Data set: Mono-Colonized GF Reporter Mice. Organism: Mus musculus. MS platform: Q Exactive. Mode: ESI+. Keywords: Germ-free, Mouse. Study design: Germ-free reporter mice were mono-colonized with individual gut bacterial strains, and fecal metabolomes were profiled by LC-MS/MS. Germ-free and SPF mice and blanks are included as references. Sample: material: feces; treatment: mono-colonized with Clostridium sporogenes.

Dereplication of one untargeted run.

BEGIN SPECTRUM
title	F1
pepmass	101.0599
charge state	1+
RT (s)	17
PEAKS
55.055;100% "C4H7+ (CH2O2 lost)",56.050;61%,56.965;3%,57.034;3%,
57.053;3%,58.066;5%,59.050;29% "C3H7O+ (C2H2O lost)",60.045;3%,
72.081;12%,74.097;18%,82.065;3%,83.049;14% "C5H7O+ (H2O lost)",
84.045;4%,101.060;37% "C5H9O2+ precursor"
END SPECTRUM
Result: Ion C5H9O2+, likely [M+H]+ of C5H8O2; structure open. Confidence 0.98.
Ranked candidates for C5H8O2 [M+H]+: 5-valerolactone, O=C1CCCCO1 (0.24); 4-pentenoic acid, C=CCCC(=O)O (0.05); Gamma-Valerolactone, CC1CCC(=O)O1 (0.05); Glutaraldehyde, O=CCCCC=O (0.03); something else (0.63)

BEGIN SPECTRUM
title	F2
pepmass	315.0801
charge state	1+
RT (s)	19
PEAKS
70.029;7% "C3H4NO+",70.065;55% "C4H8N+",71.049;16% "C4H7O+",72.081;12% "C4H10N+",
84.045;33% "C4H6NO+",84.081;40% "C5H10N+",86.097;18% "C5H12N+",88.039;8% "C3H6NO2+",
97.029;23% "C5H5O2+",102.055;10% "C4H8NO2+",110.071;8%,114.066;9%,
115.087;11% "C5H11N2O+ (C5H5NaO7 lost)",116.071;15% "C5H10NO2+ (C5H6NNaO6 lost)",129.066;13% "C5H9N2O2+ (C5H7NaO6 lost)",129.102;10% "C6H13N2O+ (C4H3NaO7 lost)",
130.050;14% "C5H8NO3+ (C5H8NNaO5 lost)",130.087;13% "C6H12NO2+ (C4H4NNaO6 lost)",135.028;8%,136.062;30%,
140.071;8% "C7H10NO2+ (C3H6NNaO6 lost)",147.077;7% "C5H11N2O3+ (C5H5NaO5 lost)",147.113;6% "C6H15N2O2+ (C4HNaO6 lost)",152.057;27%,
158.093;12%,169.061;11% "C7H9N2O3+ (C3H7NaO5 lost)",182.043;7% "C6H9NNaO4+ (C4H7NO4 lost)",187.072;9% "C7H11N2O4+ (C3H5NaO4 lost)",
210.124;45%,272.172;9%,273.156;15%,278.085;8%,
296.074;11%,297.077;6%,297.156;15%,315.080;100% "C10H16N2NaO8+ precursor"
END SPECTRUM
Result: Ion C10H16N2NaO8+, likely [M+Na]+ of C10H16N2O8; structure open. Likely class: Carboxylic acids and derivatives. This ion alone may not settle the call. Confidence 0.93.

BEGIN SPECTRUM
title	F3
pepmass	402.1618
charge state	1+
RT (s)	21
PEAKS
60.056;7%,69.034;16% "C4H5O+",70.029;8%,70.065;53%,
72.081;21%,81.034;18% "C5H5O+",84.044;7%,84.081;29%,
85.029;67% "C4H5O2+",86.097;21%,97.029;44% "C5H5O2+",99.044;14% "C5H7O2+",
109.029;55% "C6H5O2+",110.032;6%,110.072;12%,114.066;14%,
116.071;29%,118.086;8%,120.066;6%,127.039;100% "C6H7O3+",
127.087;8%,128.043;8%,130.087;9%,145.050;28% "C6H9O4+",
155.082;7%,156.077;18%,169.050;10% "C8H9O4+",175.119;17%,
187.061;62% "C8H11O5+",187.108;6%,205.071;92% "C8H13O6+ (C6H15NO6 lost)",206.075;8%,
229.118;8%,230.078;6%,256.129;6%,345.190;7%
END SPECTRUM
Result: The ion is C14H28NO12+. Confidence 0.99.

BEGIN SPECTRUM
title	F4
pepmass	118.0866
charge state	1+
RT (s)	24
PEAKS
55.055;13% "C4H7+ (CH5NO2 lost)",56.050;8% "C3H6N+ (C2H6O2 lost)",58.066;6% "C3H8N+ (C2H4O2 lost)",59.050;2% "C3H7O+ (C2H5NO lost)",
59.073;7%,72.081;7% "C4H10N+ (CH2O2 lost)",82.065;1% "C5H8N+ (2 H2O lost)",83.049;3% "C5H7O+ (H2O + NH3 lost)",
100.076;8% "C5H10NO+ (H2O lost)",100.112;2%,101.060;27% "C5H9O2+ (NH3 lost)",102.063;2%,
118.087;100% "C5H12NO2+ precursor"
END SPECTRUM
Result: The ion is C5H12NO2+. Possibly formed in the source. Confidence 1.00.

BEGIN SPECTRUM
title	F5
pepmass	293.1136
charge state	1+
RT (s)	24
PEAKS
60.045;5% "C2H6NO+",70.066;6% "C4H8N+",72.081;19% "C4H10N+",74.060;6% "C3H8NO+",
84.045;3%,84.081;41% "C5H10N+",85.065;5% "C5H9O+",86.060;7% "C4H8NO+",
86.097;13% "C5H12N+",88.039;11% "C3H6NO2+",102.055;4% "C4H8NO2+ (C10H9NO3 lost)",110.072;5%,
114.055;8% "C5H8NO2+ (C9H9NO3 lost)",118.087;5% "C5H12NO2+ (C9H5NO3 lost)",123.092;6% "C7H11N2+ (C7H6O5 lost)",126.092;5% "C7H12NO+ (C7H5NO4 lost)",
129.066;6% "C5H9N2O2+ (C9H8O3 lost)",129.103;4%,130.087;20% "C6H12NO2+ (C8H5NO3 lost)",132.066;71% "C5H10NO3+ (C9H7NO2 lost)",
132.102;3%,133.069;3%,147.044;13% "C9H7O2+ (C5H10N2O3 lost)",156.077;4%,
160.061;100% "C6H10NO4+ (C8H7NO lost)",161.064;6%,172.097;3%,201.103;6% "C12H13N2O+ (C2H4O4 lost)",
204.102;17% "C12H14NO2+ (C2H3NO3 lost)",230.139;11%,247.095;3%,247.108;16% "C13H15N2O3+ (CH2O2 lost)",
258.134;11%,275.175;6%,276.145;17%,293.113;32% "C14H17N2O5+ precursor"
END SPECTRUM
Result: Ion C14H17N2O5+, likely [M+H]+ of C14H16N2O5; structure open. Confidence 0.79.

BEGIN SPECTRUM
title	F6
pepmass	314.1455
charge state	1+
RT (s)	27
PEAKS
56.050;2%,70.029;5%,70.065;21%,71.050;8% "C4H7O+",
72.081;6%,81.034;2%,84.045;6%,84.081;17%,
85.029;11% "C4H5O2+",86.060;2%,86.097;6%,89.060;100% "C4H9O2+",
90.063;3%,97.029;4%,102.055;3%,110.072;6%,
112.076;3%,116.071;18%,130.087;4%,135.066;26% "C5H11O4+ (C6H13NO5 lost)",
140.071;6%,145.050;3%,152.057;3%,154.087;2%,
171.077;2%,173.093;2%,209.094;2%,211.108;3%,
269.114;6%,297.145;2%
END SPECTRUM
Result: The ion is C11H24NO9+. Confidence 0.98.

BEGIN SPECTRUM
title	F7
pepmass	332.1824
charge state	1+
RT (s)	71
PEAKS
53.992;6%,54.941;4%,60.045;9% "C2H6NO+",72.081;50% "C4H10N+",
73.084;5%,86.097;36% "C5H12N+",91.126;5%,115.869;5%,
118.087;7% "C5H12NO2+",131.082;9% "C5H11N2O2+",132.102;11% "C6H14NO2+",145.142;7%,
157.061;15% "C6H9N2O3+ (C8H17NO3 lost)",157.134;6% "C8H17N2O+ (C6H9NO5 lost)",187.108;100% "C8H15N2O3+ (C6H11NO3 lost)",203.067;14% "C7H11N2O5+ (C7H15NO lost)",
215.103;14% "C9H15N2O4+ (C5H11NO2 lost)",215.139;13% "C10H19N2O3+ (C4H7NO3 lost)",258.096;6% "C11H16NO6+ (C3H10N2 lost)"
END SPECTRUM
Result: Ion C14H26N3O6+, likely [M+H]+ of C14H25N3O6; structure open. Confidence 0.97.
Ranked candidates for C14H25N3O6 [M+H]+: Val-Asp-Val, CC(C)C(N)C(=O)NC(CC(=O)O)C(=O)NC(C(=O)O)C(C)C (0.05); Asp-Val-Val, CC(C)C(NC(=O)C(NC(=O)C(N)CC(=O)O)C(C)C)C(=O)O (0.05); something else (0.90)

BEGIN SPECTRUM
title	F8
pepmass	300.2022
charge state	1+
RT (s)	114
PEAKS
50.033;3%,70.066;4%,72.020;3%,86.097;16%,
89.060;100% "C4H9O2+ (piece *CCOCCO)",90.063;4%,91.890;5%,95.106;3%,
115.930;4%,116.071;4%,130.066;5%,130.086;3%,
133.086;49% "C6H13O3+ (piece *CCOCCOCCO)",147.044;10%,172.007;3%,177.113;9%,
227.001;4%,227.933;4%,241.250;4%,263.237;4%,
283.175;22% "C12H27O7+ (NH3 lost)",284.178;5%
END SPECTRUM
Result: Best structure, with high confidence: Hexaethylene glycol, OCCOCCOCCOCCOCCOCCO (C12H26O7, [M+NH4]+). Confidence 0.95.
Ranked candidates for C12H26O7 [M+NH4]+: Hexaethylene glycol, OCCOCCOCCOCCOCCOCCO (0.95); something else (0.05)

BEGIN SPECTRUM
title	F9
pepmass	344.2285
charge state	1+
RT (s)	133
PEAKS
70.065;4%,72.081;4%,86.097;14%,89.060;100% "C4H9O2+ (piece *CCOCCO)",
90.063;3%,116.071;15%,133.086;60% "C6H13O3+ (piece *CCOCCOCCO)",134.090;4%,
177.112;14% "C8H17O4+ (piece *CCOCCOCCOCCO)",201.124;18%,229.118;2%,239.149;2%,
283.176;3%,327.202;24% "C14H31O8+ (NH3 lost)",328.205;5%
END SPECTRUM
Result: Best structure, with high confidence: heptaethylene glycol, OCCOCCOCCOCCOCCOCCOCCO (C14H30O8, [M+NH4]+). Confidence 0.94.
Ranked candidates for C14H30O8 [M+NH4]+: heptaethylene glycol, OCCOCCOCCOCCOCCOCCOCCO (0.94); something else (0.06)

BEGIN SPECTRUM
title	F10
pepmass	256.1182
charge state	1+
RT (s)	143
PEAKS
57.070;5% "C4H9+ (C8H9NO5 lost)",67.055;9% "C5H7+ (C7H11NO5 lost)",70.065;4% "C4H8N+ (C8H10O5 lost)",76.014;4%,
82.065;9% "C5H8N+ (C7H10O5 lost)",85.065;9% "C5H9O+ (C7H9NO4 lost)",89.060;15% "C4H9O2+ (C8H9NO3 lost)",91.888;6%,
91.891;6%,94.011;5%,94.065;6% "C6H8N+ (C6H10O5 lost)",98.060;4% "C5H8NO+ (C7H10O4 lost)",
101.060;5% "C5H9O2+ (C7H9NO3 lost)",110.060;7% "C6H8NO+ (C6H10O4 lost)",120.081;11% "C8H10N+ (C4H8O5 lost)",122.060;22% "C7H8NO+ (C5H10O4 lost)",
123.148;5%,133.086;7% "C6H13O3+ (C6H5NO2 lost)",134.097;6% "C9H12N+ (C3H6O5 lost)",136.113;6% "C9H14N+ (C3H4O5 lost)",
140.071;6% "C7H10NO2+ (C5H8O3 lost)",143.843;5%,146.097;14% "C10H12N+ (C2H6O5 lost)",148.112;14% "C10H14N+ (C2H4O5 lost)",
151.076;6% "C9H11O2+ (C3H7NO3 lost)",164.107;100% "C10H14NO+ (C2H4O4 lost)",165.110;15%,182.118;9% "C10H16NO2+ (C2H2O3 lost)",
192.102;34% "C11H14NO2+ (CH2O2 + H2O lost)",210.113;35% "C11H16NO3+ (CH2O2 lost)",211.042;5%,228.123;19% "C11H18NO4+ (CO lost)",
238.108;21% "C12H16NO4+ (H2O lost)",239.111;7%,239.149;11%,256.119;6% "C12H18NO5+ precursor"
END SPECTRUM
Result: The ion is C12H18NO5+. Confidence 1.00.

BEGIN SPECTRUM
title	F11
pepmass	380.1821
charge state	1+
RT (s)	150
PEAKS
70.029;3%,70.066;6% "C4H8N+",72.081;12% "C4H10N+",84.081;9% "C5H10N+",
86.097;7% "C5H12N+",87.056;3%,104.107;3%,116.071;8% "C5H10NO2+",
120.081;73% "C8H10N+",121.085;7%,130.065;9% "C9H8N+",176.071;3%,
189.103;6% "C11H13N2O+ (C7H13NO5 lost)",217.097;5% "C12H13N2O2+ (C6H13NO4 lost)",218.082;8% "C12H12NO3+ (C6H14N2O3 lost)",232.929;3%,
235.108;100% "C12H15N2O3+ (C6H11NO3 lost)",236.111;18%,245.092;5% "C13H13N2O3+ (C5H13NO3 lost)",263.103;10% "C13H15N2O4+ (C5H11NO2 lost)",
380.180;4% "C18H26N3O6+ precursor"
END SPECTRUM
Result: Ion C18H26N3O6+, likely [M+H]+ of C18H25N3O6; structure open. Confidence 0.97.
Ranked candidates for C18H25N3O6 [M+H]+: Asp-Phe-Val, CC(C)C(NC(=O)C(Cc1ccccc1)NC(=O)C(N)CC(=O)O)C(=O)O (0.46); something else (0.54)

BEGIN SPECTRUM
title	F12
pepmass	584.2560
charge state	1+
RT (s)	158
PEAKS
63.983;4%,70.065;13%,74.893;4%,84.081;5%,
85.028;5% "C4H5O2+",86.097;9%,107.049;10% "C7H7O+",109.101;4%,
120.082;4%,137.097;43% "C9H13O+",143.086;7% "C11H11+",145.029;33% "C9H5O2+",
147.081;9% "C10H11O+",161.096;71% "C11H13O+",162.100;7%,163.906;5%,
165.091;77% "C10H13O2+",166.095;9%,177.055;100% "C10H9O3+",178.058;16%,
179.107;5% "C11H15O2+",181.050;9% "C9H9O4+",189.091;9% "C12H13O2+",199.938;5%,
207.102;78% "C12H15O3+",208.106;9%,225.112;29% "C12H17O4+",237.254;5%,
266.189;4%,387.165;17% "C18H27O9+ (C6H15NO6 lost)",388.170;5%,474.014;5%
END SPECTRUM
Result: Ion C24H42NO15+, likely [M+NH4]+ of C24H38O15; structure open. Confidence 0.97.
Ranked candidates for C24H38O15 [M+NH4]+: CC(=CC=CCC(C)C(O)CC(=O)O)C(=O)OCC1OC(OC2(CO)OC(CO)C(O)C2O)C(O)C(O)C1O (0.14); something else (0.86)
